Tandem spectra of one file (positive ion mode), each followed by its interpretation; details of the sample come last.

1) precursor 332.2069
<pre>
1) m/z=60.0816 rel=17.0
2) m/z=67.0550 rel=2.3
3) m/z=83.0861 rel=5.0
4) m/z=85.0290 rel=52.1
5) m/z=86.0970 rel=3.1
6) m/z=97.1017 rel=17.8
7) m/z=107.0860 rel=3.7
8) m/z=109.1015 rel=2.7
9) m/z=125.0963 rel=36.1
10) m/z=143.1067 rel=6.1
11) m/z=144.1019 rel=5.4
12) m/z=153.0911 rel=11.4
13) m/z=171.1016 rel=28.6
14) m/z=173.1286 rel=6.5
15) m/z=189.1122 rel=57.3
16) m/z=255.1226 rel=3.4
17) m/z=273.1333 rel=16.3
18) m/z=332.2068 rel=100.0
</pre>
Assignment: CAR 9:1;O2, C16H29NO6, [M+H]+; acylcarnitine by its class-specific fragments. tR 151 s.
Peaks:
  60.0816 C3H10N+
  67.0550 C5H7+
  83.0861 C6H11+
  85.0290 C4H5O2+
  86.0970 C5H12N+
  97.1017 C7H13+
  107.0860 C8H11+
  109.1015 C8H13+
  125.0963 C8H13O+
  143.1067 C8H15O2+
  144.1019 C7H14NO2+
  153.0911 C9H13O2+
  171.1016 C9H15O3+
  189.1122 C9H17O4+
  255.1226 C13H19O5+ (C3H11NO lost)
  273.1333 C13H21O6+ (C3H9N lost)
  332.2068 C16H30NO6+ (precursor)

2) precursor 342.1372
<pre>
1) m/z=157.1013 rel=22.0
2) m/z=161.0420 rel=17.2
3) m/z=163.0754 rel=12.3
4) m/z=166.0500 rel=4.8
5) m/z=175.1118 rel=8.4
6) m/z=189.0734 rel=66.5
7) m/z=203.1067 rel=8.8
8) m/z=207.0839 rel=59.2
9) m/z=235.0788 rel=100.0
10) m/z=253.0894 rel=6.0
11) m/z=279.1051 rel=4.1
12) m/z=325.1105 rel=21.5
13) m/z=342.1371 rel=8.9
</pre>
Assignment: Best ion formula, uncertain: C16H24NO5S+. tR 151 s.
Peaks:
  157.1013 C12H13+
  161.0420 C10H9S+
  163.0754 C10H11O2+
  166.0500 C8H8NO3+
  175.1118 C12H15O+
  189.0734 C12H13S+
  203.1067 C13H15O2+
  207.0839 C12H15OS+
  235.0788 C13H15O2S+
  253.0894 C13H17O3S+ (C3H7NO2 lost)
  279.1051 C15H19O3S+ (CH5NO2 lost)
  325.1105 C16H21O5S+ (NH3 lost)
  342.1371 C16H24NO5S+ (precursor)

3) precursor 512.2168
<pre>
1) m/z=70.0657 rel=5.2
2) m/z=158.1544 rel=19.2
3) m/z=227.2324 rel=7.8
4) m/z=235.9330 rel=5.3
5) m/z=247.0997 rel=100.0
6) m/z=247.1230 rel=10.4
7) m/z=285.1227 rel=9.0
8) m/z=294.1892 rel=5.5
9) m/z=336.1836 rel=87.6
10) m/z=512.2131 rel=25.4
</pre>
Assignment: Likely formula C24H34ClN3O7 ([M+H]+, ion C24H35ClN3O7+). tR 119 s.
Peaks:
  70.0657 C4H8N+
  158.1544 C9H20NO+
  247.0997 C14H16ClN2+
  247.1230 C17H15N2+
  285.1227 C10H22ClN2O5+
  336.1836 C18H27ClN3O+
  512.2131 C24H35ClN3O7+ (precursor)
Ranked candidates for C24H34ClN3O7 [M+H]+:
  0.22 CCN(CCCC(C)Nc1ccnc2cc(Cl)ccc12)CCOC1OC(C(=O)O)C(O)C(O)C1O (in silico)
  0.78 something else

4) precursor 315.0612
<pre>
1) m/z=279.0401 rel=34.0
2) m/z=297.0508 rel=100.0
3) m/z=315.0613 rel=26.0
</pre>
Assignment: Likely formula C15H10N2O6 ([M+H]+, ion C15H11N2O6+). tR 118 s.
Peaks:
  297.0508 C15H9N2O5+ (H2O lost)
  315.0613 C15H11N2O6+ (precursor)

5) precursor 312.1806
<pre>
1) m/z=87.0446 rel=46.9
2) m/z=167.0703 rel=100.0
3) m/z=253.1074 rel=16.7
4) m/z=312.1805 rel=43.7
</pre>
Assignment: Best ion formula, uncertain: C16H26NO5+. tR 128 s.
Peaks:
  87.0446 C4H7O2+
  167.0703 C9H11O3+
  253.1074 C13H17O5+ (C3H9N lost)
  312.1805 C16H26NO5+ (precursor)

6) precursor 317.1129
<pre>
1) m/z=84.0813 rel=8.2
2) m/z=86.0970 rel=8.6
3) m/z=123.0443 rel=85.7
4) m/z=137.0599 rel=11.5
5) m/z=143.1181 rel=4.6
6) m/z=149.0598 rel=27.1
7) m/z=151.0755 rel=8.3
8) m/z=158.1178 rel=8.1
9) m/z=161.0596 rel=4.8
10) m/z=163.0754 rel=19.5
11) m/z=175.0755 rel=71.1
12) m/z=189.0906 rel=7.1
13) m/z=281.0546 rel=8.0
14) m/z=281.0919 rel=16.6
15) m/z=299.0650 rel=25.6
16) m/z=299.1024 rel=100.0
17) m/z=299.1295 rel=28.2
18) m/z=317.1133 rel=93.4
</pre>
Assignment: Best ion formula, uncertain: C16H17N2O5+. tR 141 s.
Peaks:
  84.0813 C5H10N+
  123.0443 C7H7O2+
  137.0599 C8H9O2+
  149.0598 C9H9O2+
  151.0755 C9H11O2+
  161.0596 C10H9O2+
  163.0754 C10H11O2+
  175.0755 C11H11O2+
  189.0906 C12H13O2+
  281.0919 C16H13N2O3+ (2 H2O lost)
  299.1024 C16H15N2O4+ (H2O lost)
  317.1133 C16H17N2O5+ (precursor)

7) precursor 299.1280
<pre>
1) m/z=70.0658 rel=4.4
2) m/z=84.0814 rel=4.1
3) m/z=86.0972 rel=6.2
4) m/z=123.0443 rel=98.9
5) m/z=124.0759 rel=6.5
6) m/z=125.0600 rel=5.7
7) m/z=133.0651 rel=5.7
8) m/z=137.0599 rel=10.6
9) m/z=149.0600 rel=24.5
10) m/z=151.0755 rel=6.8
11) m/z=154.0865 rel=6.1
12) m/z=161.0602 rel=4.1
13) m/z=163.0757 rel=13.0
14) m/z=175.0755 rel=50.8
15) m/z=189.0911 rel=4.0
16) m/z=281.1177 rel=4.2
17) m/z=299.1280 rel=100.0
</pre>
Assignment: Composition C18H19O4+; not identified further. tR 143 s.
Peaks:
  123.0443 C7H7O2+
  125.0600 C7H9O2+
  133.0651 C9H9O+
  137.0599 C8H9O2+
  149.0600 C9H9O2+
  151.0755 C9H11O2+
  161.0602 C10H9O2+
  163.0757 C10H11O2+
  175.0755 C11H11O2+
  189.0911 C12H13O2+
  281.1177 C18H17O3+ (H2O lost)
  299.1280 C18H19O4+ (precursor)

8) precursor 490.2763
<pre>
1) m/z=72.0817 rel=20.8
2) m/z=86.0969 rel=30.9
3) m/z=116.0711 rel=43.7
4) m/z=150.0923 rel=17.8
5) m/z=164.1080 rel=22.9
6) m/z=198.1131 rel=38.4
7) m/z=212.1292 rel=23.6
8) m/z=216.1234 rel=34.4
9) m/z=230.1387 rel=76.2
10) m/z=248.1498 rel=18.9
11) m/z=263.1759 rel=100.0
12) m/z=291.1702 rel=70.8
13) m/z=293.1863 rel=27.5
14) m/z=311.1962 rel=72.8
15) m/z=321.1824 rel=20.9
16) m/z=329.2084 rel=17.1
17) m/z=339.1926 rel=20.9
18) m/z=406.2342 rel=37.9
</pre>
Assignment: Likely formula C22H39N3O9 ([M+H]+, ion C22H40N3O9+). Class: Carboxylic acids and derivatives. tR 126 s.
Peaks:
  72.0817 C4H10N+
  86.0969 C5H12N+
  116.0711 C5H10NO2+
  150.0923 C9H12NO+
  164.1080 C10H14NO+
  198.1131 C10H16NO3+
  212.1292 C11H18NO3+
  216.1234 C10H18NO4+
  230.1387 C11H20NO4+
  248.1498 C11H22NO5+
  263.1759 C15H23N2O2+
  293.1863 C16H25N2O3+
  311.1962 C16H27N2O4+
  329.2084 C16H29N2O5+
  339.1926 C17H27N2O5+
  406.2342 C21H32N3O5+ (CH8O4 lost)

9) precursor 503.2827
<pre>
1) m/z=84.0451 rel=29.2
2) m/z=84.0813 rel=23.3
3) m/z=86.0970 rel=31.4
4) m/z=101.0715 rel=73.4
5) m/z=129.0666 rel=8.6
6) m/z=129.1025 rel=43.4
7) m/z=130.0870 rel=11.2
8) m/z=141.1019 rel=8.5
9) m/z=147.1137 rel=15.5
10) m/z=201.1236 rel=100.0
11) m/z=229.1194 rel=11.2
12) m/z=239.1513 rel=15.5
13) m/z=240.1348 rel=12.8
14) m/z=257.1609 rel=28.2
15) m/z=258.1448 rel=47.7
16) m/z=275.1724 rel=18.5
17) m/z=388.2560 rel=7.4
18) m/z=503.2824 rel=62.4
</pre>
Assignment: Likely formula C21H38N6O8 ([M+H]+, ion C21H39N6O8+). tR 116 s.
Peaks:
  84.0451 C4H6NO+
  84.0813 C5H10N+
  86.0970 C5H12N+
  101.0715 C4H9N2O+
  129.0666 C5H9N2O2+
  129.1025 C6H13N2O+
  130.0870 C6H12NO2+
  141.1019 C7H13N2O+
  147.1137 C6H15N2O2+
  201.1236 C9H17N2O3+
  239.1513 C11H19N4O2+
  240.1348 C11H18N3O3+
  257.1609 C11H21N4O3+
  258.1448 C11H20N3O4+
  275.1724 C11H23N4O4+
  388.2560 C17H34N5O5+
  503.2824 C21H39N6O8+ (precursor)
Ranked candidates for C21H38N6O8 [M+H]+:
  0.11 CC(C)CC(NC(=O)C(N)CC(=O)O)C(=O)NC(CCC(N)=O)C(=O)NC(CCCCN)C(=O)O (in silico)
  0.07 CCC(C)C(NC(=O)C(N)CC(=O)O)C(=O)NC(CCC(N)=O)C(=O)NC(CCCCN)C(=O)O (in silico)
  0.82 something else

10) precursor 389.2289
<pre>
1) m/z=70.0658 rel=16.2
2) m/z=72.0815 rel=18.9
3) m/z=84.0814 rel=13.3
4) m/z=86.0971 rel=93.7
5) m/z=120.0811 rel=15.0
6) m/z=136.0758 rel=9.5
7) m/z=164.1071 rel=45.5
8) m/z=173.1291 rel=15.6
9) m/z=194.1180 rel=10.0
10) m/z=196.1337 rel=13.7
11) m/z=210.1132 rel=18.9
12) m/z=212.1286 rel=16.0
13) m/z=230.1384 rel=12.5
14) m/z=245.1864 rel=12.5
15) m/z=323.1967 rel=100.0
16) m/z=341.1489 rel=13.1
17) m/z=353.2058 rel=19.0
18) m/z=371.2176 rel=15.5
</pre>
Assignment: Composition C18H33N2O7+; not identified further. Class: Carboxylic acids and derivatives. tR 138 s.
Peaks:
  70.0658 C4H8N+
  72.0815 C4H10N+
  84.0814 C5H10N+
  86.0971 C5H12N+
  120.0811 C8H10N+
  136.0758 C8H10NO+
  164.1071 C10H14NO+
  173.1291 C8H17N2O2+
  194.1180 C11H16NO2+
  196.1337 C11H18NO2+
  210.1132 C11H16NO3+
  212.1286 C11H18NO3+
  230.1384 C11H20NO4+
  245.1864 C12H25N2O3+
  323.1967 C17H27N2O4+ (CH6O3 lost)
  371.2176 C18H31N2O6+ (H2O lost)

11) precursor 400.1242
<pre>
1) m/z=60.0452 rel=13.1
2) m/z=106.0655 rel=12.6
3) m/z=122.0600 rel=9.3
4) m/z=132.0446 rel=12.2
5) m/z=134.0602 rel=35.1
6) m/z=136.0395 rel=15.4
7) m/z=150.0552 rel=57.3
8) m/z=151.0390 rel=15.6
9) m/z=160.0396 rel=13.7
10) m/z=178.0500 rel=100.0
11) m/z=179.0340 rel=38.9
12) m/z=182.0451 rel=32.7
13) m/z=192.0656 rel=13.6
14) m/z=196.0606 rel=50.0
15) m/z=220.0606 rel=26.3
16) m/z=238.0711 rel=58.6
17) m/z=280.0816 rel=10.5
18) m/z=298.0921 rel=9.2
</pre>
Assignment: Composition C17H22NO10+; not identified further. tR 131 s.
Peaks:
  60.0452 C2H6NO+
  106.0655 C7H8N+
  122.0600 C7H8NO+
  132.0446 C8H6NO+
  134.0602 C8H8NO+
  136.0395 C7H6NO2+
  150.0552 C8H8NO2+
  151.0390 C8H7O3+
  160.0396 C9H6NO2+
  178.0500 C9H8NO3+
  179.0340 C9H7O4+
  182.0451 C8H8NO4+
  192.0656 C10H10NO3+
  196.0606 C9H10NO4+
  220.0606 C11H10NO4+
  238.0711 C11H12NO5+
  280.0816 C13H14NO6+
  298.0921 C13H16NO7+

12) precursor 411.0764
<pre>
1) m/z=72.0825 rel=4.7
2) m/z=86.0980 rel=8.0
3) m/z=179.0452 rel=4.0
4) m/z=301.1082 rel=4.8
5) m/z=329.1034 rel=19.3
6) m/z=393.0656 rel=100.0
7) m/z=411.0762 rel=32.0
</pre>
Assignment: Likely formula C19H14N4O5S ([M+H]+, ion C19H15N4O5S+). tR 150 s.
Peaks:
  179.0452 C8H7N2O3+
  301.1082 C18H13N4O+
  329.1034 C19H13N4O2+ (H2O3S lost)
  393.0656 C19H13N4O4S+ (H2O lost)
  411.0762 C19H15N4O5S+ (precursor)

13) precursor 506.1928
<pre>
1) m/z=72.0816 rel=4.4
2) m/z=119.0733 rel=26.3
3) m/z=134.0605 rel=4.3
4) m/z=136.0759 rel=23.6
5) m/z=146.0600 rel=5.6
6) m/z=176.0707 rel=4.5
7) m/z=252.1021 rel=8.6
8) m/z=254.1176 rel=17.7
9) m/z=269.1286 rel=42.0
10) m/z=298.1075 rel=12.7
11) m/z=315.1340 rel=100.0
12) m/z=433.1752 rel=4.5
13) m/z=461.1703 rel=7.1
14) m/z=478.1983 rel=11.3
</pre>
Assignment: Likely formula C27H27N3O7 ([M+H]+, ion C27H28N3O7+). Class: Carboxylic acids and derivatives. tR 139 s.
Peaks:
  72.0816 C4H10N+
  119.0733 C8H9N+•
  134.0605 C8H8NO+
  136.0759 C8H10NO+
  146.0600 C9H8NO+
  176.0707 C10H10NO2+
  252.1021 C16H14NO2+
  254.1176 C16H16NO2+
  269.1286 C16H17N2O2+
  298.1075 C17H16NO4+
  315.1340 C17H19N2O4+
  478.1983 C26H28N3O6+ (CO lost)
Ranked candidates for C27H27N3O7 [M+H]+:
  0.14 NC1Cc2ccc(O)c(c2)Oc2ccc(cc2)CC(C(=O)O)NC(=O)C(Cc2ccc(O)cc2)NC1=O (in silico)
  0.03 NC1Cc2ccc(cc2)Oc2cc(ccc2O)CC(C(=O)O)N=C(O)C(Cc2ccc(O)cc2)N=C1O (in silico)
  0.83 something else

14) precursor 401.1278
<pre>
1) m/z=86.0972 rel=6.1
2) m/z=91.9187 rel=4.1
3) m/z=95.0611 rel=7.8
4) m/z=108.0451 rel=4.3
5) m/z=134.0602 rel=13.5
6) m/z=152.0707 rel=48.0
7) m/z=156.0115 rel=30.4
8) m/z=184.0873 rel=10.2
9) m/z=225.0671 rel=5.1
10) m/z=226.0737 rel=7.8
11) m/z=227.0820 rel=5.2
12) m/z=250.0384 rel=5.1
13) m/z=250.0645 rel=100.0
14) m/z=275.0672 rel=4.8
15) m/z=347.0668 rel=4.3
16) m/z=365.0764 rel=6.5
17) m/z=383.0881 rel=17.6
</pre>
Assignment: Likely formula C19H20N4O4S ([M+H]+, ion C19H21N4O4S+). tR 117 s.
Peaks:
  86.0972 C5H12N+
  95.0611 C5H7N2+
  108.0451 C6H6NO+
  134.0602 C8H8NO+
  152.0707 C8H10NO2+
  156.0115 C6H6NO2S+
  184.0873 C11H10N3+
  225.0671 C13H9N2O2+
  250.0645 C11H12N3O2S+
Ranked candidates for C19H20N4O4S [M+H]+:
  0.22 Cc1ncc(CO)c(CNc2ccc(S(=O)(=O)Nc3ccccn3)cc2)c1O (in silico)
  0.78 something else

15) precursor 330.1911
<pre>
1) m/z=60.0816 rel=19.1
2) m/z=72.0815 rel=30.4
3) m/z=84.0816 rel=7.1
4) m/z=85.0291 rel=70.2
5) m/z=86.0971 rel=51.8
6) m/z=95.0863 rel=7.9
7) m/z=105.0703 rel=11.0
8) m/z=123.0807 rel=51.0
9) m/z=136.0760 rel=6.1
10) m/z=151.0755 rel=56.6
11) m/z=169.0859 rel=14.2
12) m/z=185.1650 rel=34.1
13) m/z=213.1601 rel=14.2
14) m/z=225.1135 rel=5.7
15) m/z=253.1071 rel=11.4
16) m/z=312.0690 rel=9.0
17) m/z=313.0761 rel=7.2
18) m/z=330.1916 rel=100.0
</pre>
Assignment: [M+H]+ of CAR 9:2;O2, C16H27NO6 (rule-based lipid annotation). The places of the oxygens and of any double bond are not determined. tR 137 s.
Peaks:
  60.0816 C3H10N+
  72.0815 C4H10N+
  84.0816 C5H10N+
  85.0291 C4H5O2+
  86.0971 C5H12N+
  95.0863 C7H11+
  105.0703 C8H9+
  123.0807 C8H11O+
  136.0760 C8H10NO+
  151.0755 C9H11O2+
  169.0859 C9H13O3+
  225.1135 C12H17O4+
  253.1071 C13H17O5+ (C3H11NO lost)
  330.1916 C16H28NO6+ (precursor)

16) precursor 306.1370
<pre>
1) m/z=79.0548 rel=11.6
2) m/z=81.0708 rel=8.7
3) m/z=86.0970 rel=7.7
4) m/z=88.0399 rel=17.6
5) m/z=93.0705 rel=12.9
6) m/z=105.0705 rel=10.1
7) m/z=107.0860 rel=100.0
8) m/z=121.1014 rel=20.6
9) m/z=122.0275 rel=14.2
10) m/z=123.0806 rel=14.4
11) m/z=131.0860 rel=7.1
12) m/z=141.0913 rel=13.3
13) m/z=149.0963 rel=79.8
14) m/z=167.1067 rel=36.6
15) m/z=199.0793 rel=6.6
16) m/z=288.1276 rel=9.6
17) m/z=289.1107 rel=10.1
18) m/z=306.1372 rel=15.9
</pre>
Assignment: Likely formula C13H23NO5S ([M+H]+, ion C13H24NO5S+). Class: Carboxylic acids and derivatives. tR 132 s.
Peaks:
  79.0548 C6H7+
  81.0708 C6H9+
  86.0970 C5H12N+
  88.0399 C3H6NO2+
  93.0705 C7H9+
  105.0705 C8H9+
  107.0860 C8H11+
  121.1014 C9H13+
  122.0275 C3H8NO2S+
  123.0806 C8H11O+
  131.0860 C10H11+
  141.0913 C8H13O2+
  149.0963 C10H13O+
  167.1067 C10H15O2+
  199.0793 C10H15O2S+
  288.1276 C13H22NO4S+ (H2O lost)
  289.1107 C13H21O5S+ (NH3 lost)
  306.1372 C13H24NO5S+ (precursor)

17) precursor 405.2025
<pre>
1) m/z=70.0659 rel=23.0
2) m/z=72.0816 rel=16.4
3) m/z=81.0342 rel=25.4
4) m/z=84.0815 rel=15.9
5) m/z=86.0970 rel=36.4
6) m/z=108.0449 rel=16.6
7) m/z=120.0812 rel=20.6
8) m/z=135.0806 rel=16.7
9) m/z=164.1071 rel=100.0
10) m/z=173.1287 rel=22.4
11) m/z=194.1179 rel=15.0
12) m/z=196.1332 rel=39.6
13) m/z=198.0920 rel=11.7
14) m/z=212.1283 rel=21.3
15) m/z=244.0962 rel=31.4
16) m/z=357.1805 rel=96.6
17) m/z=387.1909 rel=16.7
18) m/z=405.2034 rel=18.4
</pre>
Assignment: Composition C21H29N2O6+; not identified further. tR 149 s.
Peaks:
  70.0659 C4H8N+
  72.0816 C4H10N+
  81.0342 C5H5O+
  84.0815 C5H10N+
  86.0970 C5H12N+
  108.0449 C6H6NO+
  120.0812 C8H10N+
  135.0806 C9H11O+
  164.1071 C10H14NO+
  173.1287 C8H17N2O2+
  194.1179 C11H16NO2+
  196.1332 C11H18NO2+
  198.0920 C13H12NO+
  212.1283 C11H18NO3+
  405.2034 C21H29N2O6+ (precursor)

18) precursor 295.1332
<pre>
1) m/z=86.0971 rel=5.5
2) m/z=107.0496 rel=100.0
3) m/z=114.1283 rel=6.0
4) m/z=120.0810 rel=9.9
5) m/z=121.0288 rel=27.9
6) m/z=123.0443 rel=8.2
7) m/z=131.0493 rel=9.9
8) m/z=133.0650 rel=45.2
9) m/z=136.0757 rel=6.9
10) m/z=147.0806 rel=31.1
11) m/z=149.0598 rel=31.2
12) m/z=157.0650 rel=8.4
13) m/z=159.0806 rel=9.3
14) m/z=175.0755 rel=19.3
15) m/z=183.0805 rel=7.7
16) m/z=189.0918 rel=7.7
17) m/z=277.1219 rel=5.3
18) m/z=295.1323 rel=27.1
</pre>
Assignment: Composition C19H19O3+; not identified further. tR 147 s.
Peaks:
  107.0496 C7H7O+
  121.0288 C7H5O2+
  123.0443 C7H7O2+
  131.0493 C9H7O+
  133.0650 C9H9O+
  147.0806 C10H11O+
  149.0598 C9H9O2+
  157.0650 C11H9O+
  159.0806 C11H11O+
  175.0755 C11H11O2+
  183.0805 C13H11O+
  189.0918 C12H13O2+
  295.1323 C19H19O3+ (precursor)

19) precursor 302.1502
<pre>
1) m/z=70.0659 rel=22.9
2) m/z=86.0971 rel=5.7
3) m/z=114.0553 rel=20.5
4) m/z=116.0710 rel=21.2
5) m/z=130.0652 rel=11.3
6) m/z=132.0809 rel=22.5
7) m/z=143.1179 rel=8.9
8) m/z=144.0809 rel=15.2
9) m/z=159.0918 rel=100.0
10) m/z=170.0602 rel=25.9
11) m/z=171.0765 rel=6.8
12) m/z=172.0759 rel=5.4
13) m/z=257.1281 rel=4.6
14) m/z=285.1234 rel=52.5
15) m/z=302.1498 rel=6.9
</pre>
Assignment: Tentative: trp-pro (C16H19N3O3, [M+H]+), c1cccc2c(CC(N)C(=O)N3CCCC3C(=O)O)c[nH]c12, or a close isomer. Class: Organic acids and derivatives > Carboxylic acids and derivatives. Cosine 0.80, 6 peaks. tR 142 s.
Peaks:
  132.0809 C9H10N+
  144.0809 C10H10N+
  159.0918 C10H11N2+
  170.0602 C11H8NO+
  257.1281 C15H17N2O2+ (CH3NO lost)
  285.1234 C16H17N2O3+ (NH3 lost)
  302.1498 C16H20N3O3+ (precursor)

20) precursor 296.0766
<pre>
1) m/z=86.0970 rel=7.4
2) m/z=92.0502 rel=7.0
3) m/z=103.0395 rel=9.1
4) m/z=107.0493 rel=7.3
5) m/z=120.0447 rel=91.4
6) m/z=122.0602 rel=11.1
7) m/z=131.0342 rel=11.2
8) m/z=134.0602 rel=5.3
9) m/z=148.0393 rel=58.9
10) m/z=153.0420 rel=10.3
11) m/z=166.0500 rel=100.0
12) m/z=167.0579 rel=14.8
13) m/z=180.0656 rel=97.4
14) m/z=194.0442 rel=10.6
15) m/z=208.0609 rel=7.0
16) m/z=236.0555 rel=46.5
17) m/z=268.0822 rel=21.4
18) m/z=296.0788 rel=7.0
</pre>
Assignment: Likely formula C13H13NO7 ([M+H]+, ion C13H14NO7+). tR 139 s.
Peaks:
  92.0502 C6H6N+
  103.0395 C4H7O3+
  107.0493 C7H7O+
  120.0447 C7H6NO+
  122.0602 C7H8NO+
  131.0342 C5H7O4+
  134.0602 C8H8NO+
  148.0393 C8H6NO2+
  153.0420 C7H7NO3+•
  166.0500 C8H8NO3+
  167.0579 C8H9NO3+•
  180.0656 C9H10NO3+
  208.0609 C10H10NO4+ (C3H4O3 lost)
  236.0555 C11H10NO5+ (C2H4O2 lost)
  268.0822 C12H14NO6+ (CO lost)
  296.0788 C13H14NO7+ (precursor)

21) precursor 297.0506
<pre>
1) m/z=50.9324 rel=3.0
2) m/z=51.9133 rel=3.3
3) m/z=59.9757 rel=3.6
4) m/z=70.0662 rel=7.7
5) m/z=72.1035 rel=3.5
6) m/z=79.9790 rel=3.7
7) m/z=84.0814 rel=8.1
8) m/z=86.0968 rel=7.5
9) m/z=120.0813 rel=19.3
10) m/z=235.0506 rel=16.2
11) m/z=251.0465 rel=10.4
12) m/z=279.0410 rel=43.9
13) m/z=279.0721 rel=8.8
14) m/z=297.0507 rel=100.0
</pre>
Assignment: Composition C15H9N2O5+; not identified further. This ion alone may not settle the call. tR 120 s.

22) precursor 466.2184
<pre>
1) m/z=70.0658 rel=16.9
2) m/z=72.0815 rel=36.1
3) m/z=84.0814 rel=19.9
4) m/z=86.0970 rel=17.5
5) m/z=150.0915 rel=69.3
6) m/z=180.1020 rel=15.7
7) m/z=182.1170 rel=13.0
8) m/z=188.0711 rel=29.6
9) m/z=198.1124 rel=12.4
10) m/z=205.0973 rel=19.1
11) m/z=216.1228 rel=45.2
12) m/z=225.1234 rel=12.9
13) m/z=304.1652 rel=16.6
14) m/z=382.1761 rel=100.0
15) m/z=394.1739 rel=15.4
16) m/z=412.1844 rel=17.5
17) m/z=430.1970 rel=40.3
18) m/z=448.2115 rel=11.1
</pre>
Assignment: Likely formula C22H31N3O8 ([M+H]+, ion C22H32N3O8+). Class: Carboxylic acids and derivatives. tR 130 s.
Peaks:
  70.0658 C4H8N+
  72.0815 C4H10N+
  84.0814 C5H10N+
  86.0970 C5H12N+
  150.0915 C9H12NO+
  180.1020 C10H14NO2+
  182.1170 C10H16NO2+
  188.0711 C11H10NO2+
  198.1124 C10H16NO3+
  205.0973 C11H13N2O2+
  216.1228 C10H18NO4+
  225.1234 C11H17N2O3+
  382.1761 C21H24N3O4+ (CH8O4 lost)
  394.1739 C19H26N2O7+•
  412.1844 C19H28N2O8+•
  430.1970 C22H28N3O6+ (2 H2O lost)
Ranked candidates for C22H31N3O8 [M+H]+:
  0.08 CC(C)C(NCC(=O)C(O)C(O)C(O)CO)C(=O)NC(Cc1c[nH]c2ccccc12)C(=O)O (in silico)
  0.05 CC(C)C(NCC1(O)OC(CO)C(O)C1O)C(=O)NC(Cc1c[nH]c2ccccc12)C(=O)O (in silico)
  0.87 something else

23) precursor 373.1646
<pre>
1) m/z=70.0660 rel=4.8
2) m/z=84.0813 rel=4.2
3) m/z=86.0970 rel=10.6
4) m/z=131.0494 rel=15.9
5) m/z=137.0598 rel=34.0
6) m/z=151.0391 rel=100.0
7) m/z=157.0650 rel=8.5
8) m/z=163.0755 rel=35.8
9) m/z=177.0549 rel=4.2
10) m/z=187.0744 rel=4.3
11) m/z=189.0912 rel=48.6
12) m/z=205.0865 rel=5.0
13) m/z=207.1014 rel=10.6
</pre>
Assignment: Precursor ion composition C21H25O6+; no structure assigned. tR 137 s.
Peaks:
  131.0494 C9H7O+
  137.0598 C8H9O2+
  151.0391 C8H7O3+
  157.0650 C11H9O+
  163.0755 C10H11O2+
  177.0549 C10H9O3+
  189.0912 C12H13O2+
  205.0865 C12H13O3+
  207.1014 C12H15O3+

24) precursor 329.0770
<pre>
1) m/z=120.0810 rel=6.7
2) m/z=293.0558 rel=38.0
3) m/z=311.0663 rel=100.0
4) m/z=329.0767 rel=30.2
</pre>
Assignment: Likely formula C16H12N2O6 ([M+H]+, ion C16H13N2O6+). tR 122 s.
Peaks:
  293.0558 C16H9N2O4+ (2 H2O lost)
  311.0663 C16H11N2O5+ (H2O lost)
  329.0767 C16H13N2O6+ (precursor)
Ranked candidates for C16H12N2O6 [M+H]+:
  0.21 Actinocin, Cc1c2oc3c(C)ccc(C(=O)O)c3nc-2c(C(=O)O)c(N)c1=O
  0.11 O=C(O)c1cc(N=CC=Nc2ccc(O)c(C(=O)O)c2)ccc1O
  0.07 O=C(O)c1cccc(N=CC=Nc2cccc(C(=O)O)c2O)c1O
  0.06 O=C(O)c1cc(C=NN=Cc2ccc(O)c(C(=O)O)c2)ccc1O
  0.55 something else

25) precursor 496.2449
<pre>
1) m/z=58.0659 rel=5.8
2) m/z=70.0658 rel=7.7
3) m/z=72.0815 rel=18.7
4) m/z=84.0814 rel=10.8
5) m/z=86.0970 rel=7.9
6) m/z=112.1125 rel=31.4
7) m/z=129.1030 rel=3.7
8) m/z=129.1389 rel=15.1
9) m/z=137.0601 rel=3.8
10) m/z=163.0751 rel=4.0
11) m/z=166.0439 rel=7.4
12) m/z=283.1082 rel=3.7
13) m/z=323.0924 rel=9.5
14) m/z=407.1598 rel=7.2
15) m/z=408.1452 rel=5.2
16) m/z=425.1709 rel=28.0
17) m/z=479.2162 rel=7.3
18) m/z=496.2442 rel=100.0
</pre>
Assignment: Likely formula C27H33N3O6 ([M+H]+, ion C27H34N3O6+). tR 147 s.
Peaks:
  58.0659 C3H8N+
  70.0658 C4H8N+
  72.0815 C4H10N+
  84.0814 C5H10N+
  86.0970 C5H12N+
  112.1125 C7H14N+
  129.1030 C6H13N2O+
  129.1389 C7H17N2+
  137.0601 C8H9O2+
  163.0751 C10H11O2+
  283.1082 C16H15N2O3+
  323.0924 C19H15O5+
  407.1598 C23H23N2O5+ (C4H11NO lost)
  408.1452 C23H22NO6+ (C4H12N2 lost)
  425.1709 C23H25N2O6+ (C4H9N lost)
  496.2442 C27H34N3O6+ (precursor)

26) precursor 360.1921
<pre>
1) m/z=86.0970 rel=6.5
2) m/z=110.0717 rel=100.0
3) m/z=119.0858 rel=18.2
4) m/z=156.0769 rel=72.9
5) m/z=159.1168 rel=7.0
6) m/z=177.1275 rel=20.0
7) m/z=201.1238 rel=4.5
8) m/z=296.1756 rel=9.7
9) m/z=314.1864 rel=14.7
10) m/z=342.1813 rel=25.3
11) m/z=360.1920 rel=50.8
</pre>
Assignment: Likely formula C19H25N3O4 ([M+H]+, ion C19H26N3O4+). Class: Carboxylic acids and derivatives. tR 151 s.
Peaks:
  86.0970 C5H12N+
  110.0717 C5H8N3+
  119.0858 C9H11+
  156.0769 C6H10N3O2+
  159.1168 C12H15+
  177.1275 C12H17O+
  201.1238 C9H17N2O3+
  296.1756 C18H22N3O+ (CH2O2 + H2O lost)
  314.1864 C18H24N3O2+ (CH2O2 lost)
  342.1813 C19H24N3O3+ (H2O lost)
  360.1920 C19H26N3O4+ (precursor)
Ranked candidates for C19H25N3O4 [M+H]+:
  0.17 CC(C(=O)NC(Cc1cnc[nH]1)C(=O)O)c1ccc(CC(C)(C)O)cc1 (in silico)
  0.06 CC(CO)Cc1ccc(C(C)C(=O)NC(Cc2cnc[nH]2)C(=O)O)cc1 (in silico)
  0.77 something else

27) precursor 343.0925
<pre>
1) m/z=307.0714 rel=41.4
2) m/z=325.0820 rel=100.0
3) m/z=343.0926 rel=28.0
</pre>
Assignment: Likely formula C17H14N2O6 ([M+H]+, ion C17H15N2O6+). tR 129 s.
Peaks:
  307.0714 C17H11N2O4+ (2 H2O lost)
  325.0820 C17H13N2O5+ (H2O lost)
  343.0926 C17H15N2O6+ (precursor)

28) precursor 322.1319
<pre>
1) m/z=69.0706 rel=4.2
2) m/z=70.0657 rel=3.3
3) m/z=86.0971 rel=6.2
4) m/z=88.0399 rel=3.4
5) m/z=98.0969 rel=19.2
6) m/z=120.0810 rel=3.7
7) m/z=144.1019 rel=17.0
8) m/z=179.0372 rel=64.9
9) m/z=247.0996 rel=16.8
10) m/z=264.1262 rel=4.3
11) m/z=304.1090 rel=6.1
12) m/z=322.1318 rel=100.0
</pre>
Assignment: Likely formula C16H20ClN3O2 ([M+H]+, ion C16H21ClN3O2+). Class: Quinolines and derivatives. tR 131 s.
Peaks:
  69.0706 C5H9+
  70.0657 C4H8N+
  86.0971 C5H12N+
  88.0399 C3H6NO2+
  98.0969 C6H12N+
  120.0810 C8H10N+
  144.1019 C7H14NO2+
  179.0372 C9H8ClN2+
  247.0996 C14H16ClN2+ (C2H5NO2 lost)
  264.1262 C14H19ClN3+ (C2H2O2 lost)
  322.1318 C16H21ClN3O2+ (precursor)
Ranked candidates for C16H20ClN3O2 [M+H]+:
  0.15 CC(CCCNC(=O)CO)Nc1ccnc2cc(Cl)ccc12
  0.13 CC(CCCNCC(=O)O)Nc1ccnc2cc(Cl)ccc12 (in silico)
  0.72 something else

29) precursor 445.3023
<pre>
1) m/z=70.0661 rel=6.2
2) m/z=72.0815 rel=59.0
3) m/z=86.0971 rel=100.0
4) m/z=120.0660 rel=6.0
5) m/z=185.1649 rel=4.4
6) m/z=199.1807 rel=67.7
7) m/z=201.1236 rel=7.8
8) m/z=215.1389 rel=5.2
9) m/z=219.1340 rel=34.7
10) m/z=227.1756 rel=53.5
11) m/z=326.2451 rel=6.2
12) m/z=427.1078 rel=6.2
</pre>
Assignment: Likely formula C21H40N4O6 ([M+H]+, ion C21H41N4O6+). tR 144 s.
Peaks:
  70.0661 C4H8N+
  72.0815 C4H10N+
  86.0971 C5H12N+
  120.0660 C4H10NO3+
  185.1649 C10H21N2O+
  199.1807 C11H23N2O+
  201.1236 C9H17N2O3+
  215.1389 C10H19N2O3+
  219.1340 C9H19N2O4+
  227.1756 C12H23N2O2+
  326.2451 C17H32N3O3+

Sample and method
Organism or sample type: Homo sapiens
Instrument: Q Exactive
Material: feces
Time: visit T1
Extract: methanol-water (1:1)
Treatment: anti-inflammatory diet
Clinical group: rheumatoid arthritis
Method: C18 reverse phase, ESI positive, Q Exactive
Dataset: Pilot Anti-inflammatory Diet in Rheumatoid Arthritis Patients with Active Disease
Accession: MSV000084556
